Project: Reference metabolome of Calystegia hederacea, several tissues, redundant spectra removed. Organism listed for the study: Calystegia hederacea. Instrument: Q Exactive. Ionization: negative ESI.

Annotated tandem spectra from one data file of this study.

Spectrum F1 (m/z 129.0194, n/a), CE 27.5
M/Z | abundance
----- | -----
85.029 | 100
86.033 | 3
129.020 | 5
C5H5O4-; most likely C5H6O4 as [M-H]-. No structure assigned. Confidence 0.99.
Assigned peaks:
  85.029 C4H5O2- loss of CO2
  129.020 C5H5O4- (precursor)
Possible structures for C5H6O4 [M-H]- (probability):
  Itaconic acid, C=C(CC(=O)O)C(=O)O (0.39)
  O=C1CCC(C(=O)O)O1 (0.07)
  3-hydroxy-4-oxopent-2-enoic acid, CC(=O)C(O)=CC(=O)O (0.07)
  something else (0.47)

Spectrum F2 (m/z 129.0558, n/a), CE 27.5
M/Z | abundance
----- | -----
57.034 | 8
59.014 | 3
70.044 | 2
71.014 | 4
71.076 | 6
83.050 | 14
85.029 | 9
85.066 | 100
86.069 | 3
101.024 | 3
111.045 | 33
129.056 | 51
The ion is C6H9O3-. Confidence 1.00.
Assigned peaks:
  57.034 C3H5O- loss of C3H4O2
  83.050 C5H7O- loss of CH2O2
  85.029 C4H5O2- loss of C2H4O
  85.066 C5H9O- loss of CO2
  111.045 C6H7O2- loss of H2O
  129.056 C6H9O3- (precursor)

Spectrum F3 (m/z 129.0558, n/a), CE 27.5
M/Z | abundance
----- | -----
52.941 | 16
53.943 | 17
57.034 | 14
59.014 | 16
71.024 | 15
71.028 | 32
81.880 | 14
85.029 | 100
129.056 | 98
The ion is C6H9O3-. Confidence 1.00.
Assigned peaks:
  57.034 C3H5O- loss of C3H4O2
  59.014 C2H3O2- loss of C4H6O
  85.029 C4H5O2- loss of C2H4O
  129.056 C6H9O3- (precursor)

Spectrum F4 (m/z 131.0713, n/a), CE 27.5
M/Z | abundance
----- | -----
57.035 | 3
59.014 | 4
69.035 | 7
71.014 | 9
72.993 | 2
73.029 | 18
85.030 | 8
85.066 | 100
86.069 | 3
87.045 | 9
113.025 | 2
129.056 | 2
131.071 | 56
The ion is C6H11O3-. Confidence 1.00.
Assigned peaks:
  69.035 C4H5O- loss of C2H6O2
  71.014 C3H3O2- loss of C3H8O
  73.029 C3H5O2- loss of C3H6O
  85.030 C4H5O2- loss of C2H6O
  85.066 C5H9O- loss of CH2O2
  87.045 C4H7O2- loss of C2H4O
  131.071 C6H11O3- (precursor)

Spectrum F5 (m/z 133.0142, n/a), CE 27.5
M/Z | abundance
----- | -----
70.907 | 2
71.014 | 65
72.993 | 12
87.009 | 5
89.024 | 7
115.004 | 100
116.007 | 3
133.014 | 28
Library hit: Malic acid; C4H6O5; [M-H]-; O=C(O)CC(O)C(=O)O.
Assigned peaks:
  71.014 C3H3O2- loss of CH2O3
  72.993 C2HO3- loss of C2H4O2
  87.009 C3H3O3- loss of CH2O2
  89.024 C3H5O3- loss of CO2
  115.004 C4H3O4- loss of H2O
  133.014 C4H5O5- (precursor)

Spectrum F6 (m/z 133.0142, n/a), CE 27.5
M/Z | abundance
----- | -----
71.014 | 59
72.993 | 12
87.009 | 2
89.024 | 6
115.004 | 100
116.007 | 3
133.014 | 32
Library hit: Malic acid; C4H6O5; [M-H]-; C(=O)(O)CC(O)C(=O)O.
Assigned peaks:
  71.014 C3H3O2- loss of CH2O3
  72.993 C2HO3- loss of C2H4O2
  87.009 C3H3O3- loss of CH2O2
  89.024 C3H5O3- loss of CO2
  115.004 C4H3O4- loss of H2O
  133.014 C4H5O5- (precursor)

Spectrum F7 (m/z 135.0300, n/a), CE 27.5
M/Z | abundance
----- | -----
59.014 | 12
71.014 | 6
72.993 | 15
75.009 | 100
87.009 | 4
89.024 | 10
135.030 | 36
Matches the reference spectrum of Threonic acid. Formula C4H8O5, ion [M-H]-, structure O=C(O)C(O)C(O)CO.
Assigned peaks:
  59.014 C2H3O2- acetate or sugar cross-ring ion
  71.014 C3H3O2- loss of CH2O2 + H2O
  72.993 C2HO3- loss of C2H6O2
  75.009 C2H3O3- loss of C2H4O2
  87.009 C3H3O3- loss of CH4O2
  89.024 C3H5O3- loss of CH2O2
  135.030 C4H7O5- (precursor)

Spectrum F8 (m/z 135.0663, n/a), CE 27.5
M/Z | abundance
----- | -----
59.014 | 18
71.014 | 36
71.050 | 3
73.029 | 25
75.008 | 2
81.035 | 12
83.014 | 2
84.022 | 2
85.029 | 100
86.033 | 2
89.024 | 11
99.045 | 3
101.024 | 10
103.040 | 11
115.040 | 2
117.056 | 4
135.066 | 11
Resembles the [M-H]- spectrum of 1,5-anhydro-glucitol (OCC1OCC(O)C(O)C1O, m/z 163.0612); the precursor differs by -CO. 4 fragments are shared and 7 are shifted. That gives C5H12O4 ([M-H]-). The link is tentative.
Assigned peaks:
  59.014 C2H3O2- loss of C3H8O2
  71.014 C3H3O2- loss of C2H8O2
  73.029 C3H5O2- loss of C2H6O2
  81.035 C5H5O- loss of 3 H2O
  83.014 C4H3O2- loss of CH8O2
  85.029 C4H5O2- loss of CH6O2
  89.024 C3H5O3- loss of C2H6O
  101.024 C4H5O3- loss of CH6O
  103.040 C4H7O3- loss of CH4O
  117.056 C5H9O3- loss of H2O
  135.066 C5H11O4- (precursor)

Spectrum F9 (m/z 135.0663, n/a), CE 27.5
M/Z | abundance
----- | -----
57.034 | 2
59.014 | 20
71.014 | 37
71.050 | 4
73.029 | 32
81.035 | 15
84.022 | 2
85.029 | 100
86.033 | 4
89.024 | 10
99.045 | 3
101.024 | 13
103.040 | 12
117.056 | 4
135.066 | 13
Formula only (level 4): C5H12O4, [M-H]-.
Assigned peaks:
  59.014 C2H3O2- loss of C3H8O2
  71.014 C3H3O2- loss of C2H8O2
  73.029 C3H5O2- loss of C2H6O2
  81.035 C5H5O- loss of 3 H2O
  85.029 C4H5O2- loss of CH6O2
  89.024 C3H5O3- loss of C2H6O
  101.024 C4H5O3- loss of CH6O
  103.040 C4H7O3- loss of CH4O
  135.066 C5H11O4- (precursor)

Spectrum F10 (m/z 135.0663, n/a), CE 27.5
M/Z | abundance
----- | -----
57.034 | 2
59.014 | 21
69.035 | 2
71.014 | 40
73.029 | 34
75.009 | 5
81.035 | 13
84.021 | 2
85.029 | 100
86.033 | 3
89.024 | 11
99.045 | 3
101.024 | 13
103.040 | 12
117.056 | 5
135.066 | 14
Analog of 1,5-anhydro-glucitol (OCC1OCC(O)C(O)C1O); mass difference -27.9949, -CO. (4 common, 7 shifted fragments) Formula C5H12O4, [M-H]-. The scaffold is a hypothesis.
Assigned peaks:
  57.034 C3H5O- loss of C2H6O3
  59.014 C2H3O2- loss of C3H8O2
  69.035 C4H5O- loss of CH6O3
  71.014 C3H3O2- loss of C2H8O2
  73.029 C3H5O2- loss of C2H6O2
  81.035 C5H5O- loss of 3 H2O
  85.029 C4H5O2- loss of CH6O2
  89.024 C3H5O3- loss of C2H6O
  101.024 C4H5O3- loss of CH6O
  103.040 C4H7O3- loss of CH4O
  117.056 C5H9O3- loss of H2O
  135.066 C5H11O4- (precursor)

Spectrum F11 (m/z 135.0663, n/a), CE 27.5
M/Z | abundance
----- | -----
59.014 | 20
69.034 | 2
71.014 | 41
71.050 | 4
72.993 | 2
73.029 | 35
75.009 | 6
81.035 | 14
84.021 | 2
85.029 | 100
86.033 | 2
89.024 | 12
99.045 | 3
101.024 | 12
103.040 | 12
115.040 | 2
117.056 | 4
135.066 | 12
C5H11O4- fits the precursor and fragments; [M-H]- of C5H12O4. Structure not assigned.
Assigned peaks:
  59.014 C2H3O2- loss of C3H8O2
  71.014 C3H3O2- loss of C2H8O2
  73.029 C3H5O2- loss of C2H6O2
  75.009 C2H3O3- loss of C3H8O
  81.035 C5H5O- loss of 3 H2O
  85.029 C4H5O2- loss of CH6O2
  89.024 C3H5O3- loss of C2H6O
  101.024 C4H5O3- loss of CH6O
  103.040 C4H7O3- loss of CH4O
  117.056 C5H9O3- loss of H2O
  135.066 C5H11O4- (precursor)

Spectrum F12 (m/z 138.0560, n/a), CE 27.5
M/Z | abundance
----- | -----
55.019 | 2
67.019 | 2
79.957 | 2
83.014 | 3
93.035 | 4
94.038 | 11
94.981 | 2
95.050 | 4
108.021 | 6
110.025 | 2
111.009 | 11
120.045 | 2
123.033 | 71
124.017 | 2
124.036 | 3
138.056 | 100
C7H8NO2-; most likely C7H9NO2 as [M-H]-. No structure assigned. Confidence 0.98.
Assigned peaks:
  93.035 C6H5O- loss of CH3NO
  95.050 C6H7O- loss of HNCO
  123.033 C6H5NO2-•
  138.056 C7H8NO2- (precursor)

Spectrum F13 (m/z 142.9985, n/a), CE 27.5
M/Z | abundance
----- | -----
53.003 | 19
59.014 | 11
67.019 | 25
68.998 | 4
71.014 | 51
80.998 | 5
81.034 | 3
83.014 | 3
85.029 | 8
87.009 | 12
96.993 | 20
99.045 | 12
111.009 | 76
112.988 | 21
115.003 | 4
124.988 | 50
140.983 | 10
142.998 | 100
Formula only (level 4): ion C5H3O5-; adduct uncertain.
Assigned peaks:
  53.003 C3HO- loss of C2H2O4
  59.014 C2H3O2- loss of C3O3
  68.998 C3HO2- loss of C2H2O3
  71.014 C3H3O2- loss of C2O3
  80.998 C4HO2- loss of CH2O3
  87.009 C3H3O3- loss of C2O2
  96.993 C4HO3- loss of CH2O2
  112.988 C4HO4- loss of CH2O
  115.003 C4H3O4- loss of CO
  142.998 C5H3O5- (precursor)

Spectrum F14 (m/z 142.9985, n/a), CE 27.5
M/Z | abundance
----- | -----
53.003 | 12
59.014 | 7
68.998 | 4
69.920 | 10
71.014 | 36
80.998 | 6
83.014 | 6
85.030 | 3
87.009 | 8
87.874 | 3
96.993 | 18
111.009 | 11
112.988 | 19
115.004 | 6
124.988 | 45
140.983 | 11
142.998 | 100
The ion is C5H3O5-. Confidence 1.00.
Assigned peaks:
  53.003 C3HO- loss of C2H2O4
  59.014 C2H3O2- loss of C3O3
  68.998 C3HO2- loss of C2H2O3
  71.014 C3H3O2- loss of C2O3
  80.998 C4HO2- loss of CH2O3
  87.009 C3H3O3- loss of C2O2
  96.993 C4HO3- loss of CH2O2
  112.988 C4HO4- loss of CH2O
  115.004 C4H3O4- loss of CO
  142.998 C5H3O5- (precursor)

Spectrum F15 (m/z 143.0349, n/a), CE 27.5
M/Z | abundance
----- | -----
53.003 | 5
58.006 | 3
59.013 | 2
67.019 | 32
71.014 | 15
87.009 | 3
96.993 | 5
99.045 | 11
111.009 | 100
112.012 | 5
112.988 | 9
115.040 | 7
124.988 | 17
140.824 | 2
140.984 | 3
C6H7O4-; most likely C6H8O4 as [M-H]-. No structure assigned. Confidence 0.98.
Assigned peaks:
  53.003 C3HO- loss of C3H6O3
  67.019 C4H3O- loss of C2H4O3
  71.014 C3H3O2- loss of C3H4O2
  96.993 C4HO3- loss of C2H6O
  99.045 C5H7O2- loss of CO2
  111.009 C5H3O3- loss of CH4O
  112.988 C4HO4- loss of C2H6
  115.040 C5H7O3- loss of CO
Possible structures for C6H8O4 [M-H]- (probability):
  C=C(CC(=O)OC)C(=O)O (0.19)
  5-hydroxy-5-(methoxymethyl)furan-2-one, COCC1(O)C=CC(=O)O1 (0.05)
  something else (0.76)

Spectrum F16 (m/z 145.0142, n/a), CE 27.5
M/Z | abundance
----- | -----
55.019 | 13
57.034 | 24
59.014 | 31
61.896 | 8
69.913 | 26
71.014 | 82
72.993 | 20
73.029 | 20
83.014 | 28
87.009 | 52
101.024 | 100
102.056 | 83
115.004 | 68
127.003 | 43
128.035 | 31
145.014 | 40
C5H5O5-; most likely C5H6O5 as [M-H]-. No structure assigned. Confidence 0.99.
Assigned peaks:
  55.019 C3H3O- loss of C2H2O4
  57.034 C3H5O- loss of C2O4
  59.014 C2H3O2- loss of C3H2O3
  71.014 C3H3O2- loss of C2H2O3
  72.993 C2HO3- loss of C3H4O2
  73.029 C3H5O2- loss of C2O3
  83.014 C4H3O2- loss of CH2O3
  87.009 C3H3O3- loss of C2H2O2
  101.024 C4H5O3- loss of CO2
  115.004 C4H3O4- loss of CH2O
  127.003 C5H3O4- loss of H2O
  145.014 C5H5O5- (precursor)
Possible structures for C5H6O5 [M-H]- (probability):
  3-hydroxy-3-(hydroxymethyl)oxolane-2,5-dione, O=C1CC(O)(CO)C(=O)O1 (0.08)
  3,4-dihydroxy-5-oxooxolane-2-carbaldehyde, O=CC1OC(=O)C(O)C1O (0.07)
  2,5-dihydroxy-3,4-dioxopentanal, O=CC(O)C(=O)C(=O)CO (0.06)
  something else (0.79)

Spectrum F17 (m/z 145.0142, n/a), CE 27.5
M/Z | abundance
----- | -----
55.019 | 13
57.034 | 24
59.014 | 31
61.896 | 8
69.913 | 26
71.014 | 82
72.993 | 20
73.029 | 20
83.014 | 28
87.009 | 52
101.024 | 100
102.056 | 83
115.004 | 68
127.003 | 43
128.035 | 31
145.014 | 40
C5H5O5-; most likely C5H6O5 as [M-H]-. No structure assigned. Confidence 0.99.
Assigned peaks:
  55.019 C3H3O- loss of C2H2O4
  57.034 C3H5O- loss of C2O4
  59.014 C2H3O2- loss of C3H2O3
  71.014 C3H3O2- loss of C2H2O3
  72.993 C2HO3- loss of C3H4O2
  73.029 C3H5O2- loss of C2O3
  83.014 C4H3O2- loss of CH2O3
  87.009 C3H3O3- loss of C2H2O2
  101.024 C4H5O3- loss of CO2
  115.004 C4H3O4- loss of CH2O
  127.003 C5H3O4- loss of H2O
  145.014 C5H5O5- (precursor)
Possible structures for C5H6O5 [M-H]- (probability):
  3-hydroxy-3-(hydroxymethyl)oxolane-2,5-dione, O=C1CC(O)(CO)C(=O)O1 (0.08)
  3,4-dihydroxy-5-oxooxolane-2-carbaldehyde, O=CC1OC(=O)C(O)C1O (0.07)
  2,5-dihydroxy-3,4-dioxopentanal, O=CC(O)C(=O)C(=O)CO (0.06)
  something else (0.79)

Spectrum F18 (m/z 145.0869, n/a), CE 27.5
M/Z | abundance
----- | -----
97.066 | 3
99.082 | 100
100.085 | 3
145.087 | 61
The ion is C7H13O3-. Confidence 1.00.
Assigned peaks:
  99.082 C6H11O- loss of CH2O2
  145.087 C7H13O3- (precursor)

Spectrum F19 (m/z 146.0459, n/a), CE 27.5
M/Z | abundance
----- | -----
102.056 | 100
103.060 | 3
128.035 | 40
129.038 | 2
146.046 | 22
C5H9NO4, seen as [M-H]-; assigned to glutamic acid, NC(CCC(=O)O)C(=O)O. Likely class: Carboxylic acids and derivatives. Confidence 0.96.
Assigned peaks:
  102.056 C4H8NO2- loss of CO2
  128.035 C5H6NO3- loss of H2O
  146.046 C5H8NO4- (precursor)
Possible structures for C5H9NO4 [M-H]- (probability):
  glutamic acid, NC(CCC(=O)O)C(=O)O (0.96)
  something else (0.04)

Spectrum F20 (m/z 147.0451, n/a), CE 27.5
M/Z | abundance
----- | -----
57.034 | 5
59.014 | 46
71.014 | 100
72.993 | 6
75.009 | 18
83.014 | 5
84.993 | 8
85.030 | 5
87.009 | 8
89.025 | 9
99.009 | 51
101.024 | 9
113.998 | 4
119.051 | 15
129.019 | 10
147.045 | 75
The ion is C9H7O2-. Confidence 1.00.
Assigned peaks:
  59.014 C2H3O2- loss of C7H4
  71.014 C3H3O2- loss of C6H4
  83.014 C4H3O2- loss of C5H4
  119.051 C8H7O- loss of CO
  147.045 C9H7O2- (precursor)

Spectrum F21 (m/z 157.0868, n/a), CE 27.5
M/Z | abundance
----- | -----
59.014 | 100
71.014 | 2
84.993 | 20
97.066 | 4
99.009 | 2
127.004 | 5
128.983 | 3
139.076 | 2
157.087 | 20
The ion is C8H13O3-. Confidence 1.00.
Assigned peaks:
  59.014 C2H3O2- loss of C6H10O
  84.993 C3HO3- loss of C5H12
  97.066 C6H9O- loss of C2H4O2
  157.087 C8H13O3- (precursor)

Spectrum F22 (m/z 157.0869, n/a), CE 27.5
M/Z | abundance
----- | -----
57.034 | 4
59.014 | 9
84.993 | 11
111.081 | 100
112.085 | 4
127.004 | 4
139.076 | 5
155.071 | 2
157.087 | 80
The ion is C8H13O3-. Confidence 1.00.
Assigned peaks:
  59.014 C2H3O2- loss of C6H10O
  84.993 C3HO3- loss of C5H12
  111.081 C7H11O- loss of CH2O2
  139.076 C8H11O2- loss of H2O
  157.087 C8H13O3- (precursor)

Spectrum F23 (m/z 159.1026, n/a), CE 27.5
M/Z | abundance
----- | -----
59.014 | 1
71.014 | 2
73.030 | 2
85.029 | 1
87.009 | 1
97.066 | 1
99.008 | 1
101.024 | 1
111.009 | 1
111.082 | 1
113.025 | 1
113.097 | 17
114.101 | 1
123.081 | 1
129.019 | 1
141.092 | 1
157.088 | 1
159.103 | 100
The ion is C8H15O3-. Confidence 1.00.
Assigned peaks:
  59.014 C2H3O2- loss of C6H12O
  71.014 C3H3O2- loss of C5H12O
  73.030 C3H5O2- loss of C5H10O
  85.029 C4H5O2- loss of C4H10O
  87.009 C3H3O3- loss of C5H12
  101.024 C4H5O3- loss of C4H10
  111.082 C7H11O- loss of CH4O2
  113.097 C7H13O- loss of CH2O2
  141.092 C8H13O2- loss of H2O
  159.103 C8H15O3- (precursor)

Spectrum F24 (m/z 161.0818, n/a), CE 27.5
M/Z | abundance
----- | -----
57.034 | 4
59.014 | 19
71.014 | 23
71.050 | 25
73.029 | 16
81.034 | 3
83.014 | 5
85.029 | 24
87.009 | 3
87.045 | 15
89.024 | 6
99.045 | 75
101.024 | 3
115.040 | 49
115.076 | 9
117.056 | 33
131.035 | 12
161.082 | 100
The ion is C7H13O4-. Confidence 1.00.
Assigned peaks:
  57.034 C3H5O- loss of C4H8O3
  59.014 C2H3O2- loss of C5H10O2
  71.014 C3H3O2- loss of C4H10O2
  71.050 C4H7O- loss of C3H6O3
  73.029 C3H5O2- loss of C4H8O2
  81.034 C5H5O- loss of C2H8O3
  83.014 C4H3O2- loss of C3H10O2
  85.029 C4H5O2- loss of C3H8O2
  87.009 C3H3O3- loss of C4H10O
  87.045 C4H7O2- loss of C3H6O2
  89.024 C3H5O3- loss of C4H8O
  99.045 C5H7O2- loss of C2H6O2
  101.024 C4H5O3- loss of C3H8O
  115.040 C5H7O3- loss of C2H6O
  115.076 C6H11O2- loss of CH2O2
  117.056 C5H9O3- loss of C2H4O
  131.035 C5H7O4- loss of C2H6
  161.082 C7H13O4- (precursor)

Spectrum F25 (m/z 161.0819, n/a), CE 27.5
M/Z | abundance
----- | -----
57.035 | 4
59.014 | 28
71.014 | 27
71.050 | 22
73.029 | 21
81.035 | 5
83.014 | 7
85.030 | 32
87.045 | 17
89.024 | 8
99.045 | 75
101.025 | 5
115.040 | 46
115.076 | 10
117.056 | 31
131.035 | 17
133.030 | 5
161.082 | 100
The ion is C7H13O4-. Confidence 0.98.
Assigned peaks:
  57.035 C3H5O- loss of C4H8O3
  59.014 C2H3O2- loss of C5H10O2
  71.014 C3H3O2- loss of C4H10O2
  71.050 C4H7O- loss of C3H6O3
  73.029 C3H5O2- loss of C4H8O2
  81.035 C5H5O- loss of C2H8O3
  83.014 C4H3O2- loss of C3H10O2
  85.030 C4H5O2- loss of C3H8O2
  87.045 C4H7O2- loss of C3H6O2
  89.024 C3H5O3- loss of C4H8O
  99.045 C5H7O2- loss of C2H6O2
  101.025 C4H5O3- loss of C3H8O
  115.040 C5H7O3- loss of C2H6O
  115.076 C6H11O2- loss of CH2O2
  117.056 C5H9O3- loss of C2H4O
  131.035 C5H7O4- loss of C2H6
  161.082 C7H13O4- (precursor)

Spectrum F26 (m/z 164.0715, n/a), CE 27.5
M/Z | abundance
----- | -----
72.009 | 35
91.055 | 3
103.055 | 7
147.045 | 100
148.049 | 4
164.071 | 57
C9H11NO2, seen as [M-H]-; assigned to Phenylalanine, NC(Cc1ccccc1)C(=O)O. Confidence 0.97.
Assigned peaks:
  72.009 C2H2NO2- loss of C7H8
  103.055 C8H7- loss of CH3NO2
  147.045 C9H7O2- loss of NH3
  164.071 C9H10NO2- (precursor)
Possible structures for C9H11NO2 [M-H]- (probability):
  Phenylalanine, NC(Cc1ccccc1)C(=O)O (0.97)
  something else (0.03)

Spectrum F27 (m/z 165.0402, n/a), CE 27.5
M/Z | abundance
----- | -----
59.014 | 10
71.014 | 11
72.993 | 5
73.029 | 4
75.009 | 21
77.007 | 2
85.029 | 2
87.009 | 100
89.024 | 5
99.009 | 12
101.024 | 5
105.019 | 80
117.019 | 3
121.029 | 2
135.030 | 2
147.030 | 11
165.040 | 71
The ion is C5H9O6-. Confidence 1.00.
Assigned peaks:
  59.014 C2H3O2- loss of C3H6O4
  71.014 C3H3O2- loss of C2H6O4
  72.993 C2HO3- loss of C3H8O3
  75.009 C2H3O3- loss of C3H6O3
  87.009 C3H3O3- loss of C2H6O3
  89.024 C3H5O3- loss of C2H4O3
  99.009 C4H3O3- loss of CH6O3
  101.024 C4H5O3- loss of CH2O2 + H2O
  105.019 C3H5O4- loss of C2H4O2
  147.030 C5H7O5- loss of H2O
  165.040 C5H9O6- (precursor)

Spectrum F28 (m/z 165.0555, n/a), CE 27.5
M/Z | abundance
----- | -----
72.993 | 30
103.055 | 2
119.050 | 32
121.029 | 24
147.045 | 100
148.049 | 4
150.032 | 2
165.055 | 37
3-phenyllactic acid, C9H10O3, [M-H]-, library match (level 2). SMILES O=C(O)C(O)Cc1ccccc1 Ambiguous: Tropic acid (O=C(O)C(CO)c1ccccc1) fits too.
Assigned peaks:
  72.993 C2HO3- loss of C7H8
  103.055 C8H7- loss of CH2O3
  119.050 C8H7O- loss of CH2O2
  147.045 C9H7O2- loss of H2O
  165.055 C9H9O3- (precursor)

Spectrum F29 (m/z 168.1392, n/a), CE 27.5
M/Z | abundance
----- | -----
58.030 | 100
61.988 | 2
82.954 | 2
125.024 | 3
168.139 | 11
C10H18NO-; most likely C10H19NO as [M-H]-. No structure assigned. Confidence 0.97.
Assigned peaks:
  58.030 C2H4NO- loss of C8H14
  168.139 C10H18NO- (precursor)
